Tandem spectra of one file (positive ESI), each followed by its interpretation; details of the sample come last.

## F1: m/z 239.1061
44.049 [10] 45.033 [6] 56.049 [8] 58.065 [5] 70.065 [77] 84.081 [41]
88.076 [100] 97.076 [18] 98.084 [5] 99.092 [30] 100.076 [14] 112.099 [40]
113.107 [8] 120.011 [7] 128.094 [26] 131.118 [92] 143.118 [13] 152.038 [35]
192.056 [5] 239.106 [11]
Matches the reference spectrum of 4-(2-Hydroxyethyl)-1-piperazineethanesulfonic acid. Formula C8H18N2O4S, ion [M+H]+, structure O=S(=O)(O)CCN1CCN(CCO)CC1. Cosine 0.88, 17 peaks. Retention 1.2 min. Collision energy 45.
Fragment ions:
44.049 C2H6N+
45.033 C2H5O+
58.065 C3H8N+
70.065 C4H8N+
84.081 C5H10N+
88.076 C4H10NO+
97.076 C5H9N2+
99.092 C5H11N2+
100.076 C5H10NO+
131.118 C6H15N2O+ (*N1CCN(CCO)CC1)
143.118 C7H15N2O+ (*CN1CCN(CCO)CC1)
152.038 C4H10NO3S+ (loss of C4H9NO)
239.106 C8H19N2O4S+ precursor

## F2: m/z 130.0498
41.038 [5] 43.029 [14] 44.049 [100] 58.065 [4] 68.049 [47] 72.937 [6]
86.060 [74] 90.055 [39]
Best ion formula, uncertain: C5H8NO3+. (p = 0.52). Retention 1.2 min. Collision energy 35.
Fragment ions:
41.038 C3H5+ (loss of C2H3NO3)
44.049 C2H6N+ (loss of C3H2O3)
58.065 C3H8N+ (loss of C2O3)
68.049 C4H6N+ (loss of CH2O3)
86.060 C4H8NO+ (loss of CO2)

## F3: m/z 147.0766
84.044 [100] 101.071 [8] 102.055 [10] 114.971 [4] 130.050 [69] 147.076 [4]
[M+H]+ of C5H10N2O3: Glutamine, NC(=O)CCC(N)C(=O)O. (p = 0.91). Retention 1.2 min. Collision energy 20.
Structure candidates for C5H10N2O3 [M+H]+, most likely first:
Glutamine, NC(=O)CCC(N)C(=O)O 0.91
not listed 0.09
Fragment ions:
84.044 C4H6NO+ (loss of CH5NO2)
101.071 C4H9N2O+ (loss of CH2O2)
102.055 C4H8NO2+ (loss of CH3NO)
130.050 C5H8NO3+ (loss of NH3)
147.076 C5H11N2O3+ precursor

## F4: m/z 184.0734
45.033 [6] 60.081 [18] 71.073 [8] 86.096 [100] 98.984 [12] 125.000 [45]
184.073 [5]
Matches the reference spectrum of Phosphocholine. Formula C5H14NO4P, ion [M+H]+, structure C[N+](C)(C)CCOP(=O)([O-])O. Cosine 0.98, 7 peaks. Retention 1.2 min. Collision energy 35.
Fragment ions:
45.033 C2H5O+
60.081 C3H10N+ protonated trimethylamine
86.096 C5H12N+ (loss of H3PO4)
98.984 H4O4P+ (loss of C5H11N)
125.000 C2H6O4P+ (loss of C3H9N)
184.073 C5H15NO4P+ precursor

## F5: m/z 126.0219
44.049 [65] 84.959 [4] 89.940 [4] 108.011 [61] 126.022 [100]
Taurine, C2H7NO3S, [M+H]+, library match (level 2). SMILES NCCS(=O)(=O)O. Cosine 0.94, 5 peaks. Retention 1.2 min. Collision energy 20.
Fragment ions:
44.049 C2H6N+ (loss of H2O3S)
108.011 C2H6NO2S+ (loss of H2O)
126.022 C2H8NO3S+ precursor

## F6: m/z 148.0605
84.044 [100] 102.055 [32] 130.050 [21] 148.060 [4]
C5H9NO4, seen as [M+H]+. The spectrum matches glutamic acid, NC(CCC(=O)O)C(=O)O (MSI level 2). Retention 1.2 min. Collision energy 20.
Fragment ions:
84.044 C4H6NO+ (loss of CH2O2 + H2O)
102.055 C4H8NO2+ (loss of CH2O2)
130.050 C5H8NO3+ (loss of H2O)
148.060 C5H10NO4+ precursor

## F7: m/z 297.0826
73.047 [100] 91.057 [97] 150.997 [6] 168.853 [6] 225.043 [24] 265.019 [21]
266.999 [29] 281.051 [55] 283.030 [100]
Unknown. Retention 1.2 min. Collision energy 35.

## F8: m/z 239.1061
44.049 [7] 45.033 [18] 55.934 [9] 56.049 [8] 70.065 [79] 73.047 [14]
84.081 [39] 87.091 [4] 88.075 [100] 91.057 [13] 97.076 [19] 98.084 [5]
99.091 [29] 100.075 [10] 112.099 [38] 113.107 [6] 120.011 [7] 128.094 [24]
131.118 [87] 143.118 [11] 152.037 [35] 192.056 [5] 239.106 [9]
4-(2-Hydroxyethyl)-1-piperazineethanesulfonic acid, C8H18N2O4S, [M+H]+, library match (level 2). SMILES O=S(=O)(O)CCN1CCN(CCO)CC1. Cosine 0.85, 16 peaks. Retention 1.3 min. Collision energy 45.
Fragment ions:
44.049 C2H6N+
45.033 C2H5O+
70.065 C4H8N+
84.081 C5H10N+
88.075 C4H10NO+
97.076 C5H9N2+
99.091 C5H11N2+
100.075 C5H10NO+
131.118 C6H15N2O+ (*N1CCN(CCO)CC1)
143.118 C7H15N2O+ (*CN1CCN(CCO)CC1)
152.037 C4H10NO3S+ (loss of C4H9NO)
239.106 C8H19N2O4S+ precursor

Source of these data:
Organism or sample type: Homo sapiens
Acquired on: Thermo Orbitrap Fusion Lumos Tribrid
Study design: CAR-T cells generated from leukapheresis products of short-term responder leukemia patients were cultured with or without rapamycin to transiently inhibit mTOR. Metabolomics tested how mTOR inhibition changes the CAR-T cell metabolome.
This injection: material: CAR-T cells; method: reversed-phase positive mode; treatment: rapamycin (mTOR inhibitor); health: leukemia, short-term responder to CD19 CAR T therapy
Title: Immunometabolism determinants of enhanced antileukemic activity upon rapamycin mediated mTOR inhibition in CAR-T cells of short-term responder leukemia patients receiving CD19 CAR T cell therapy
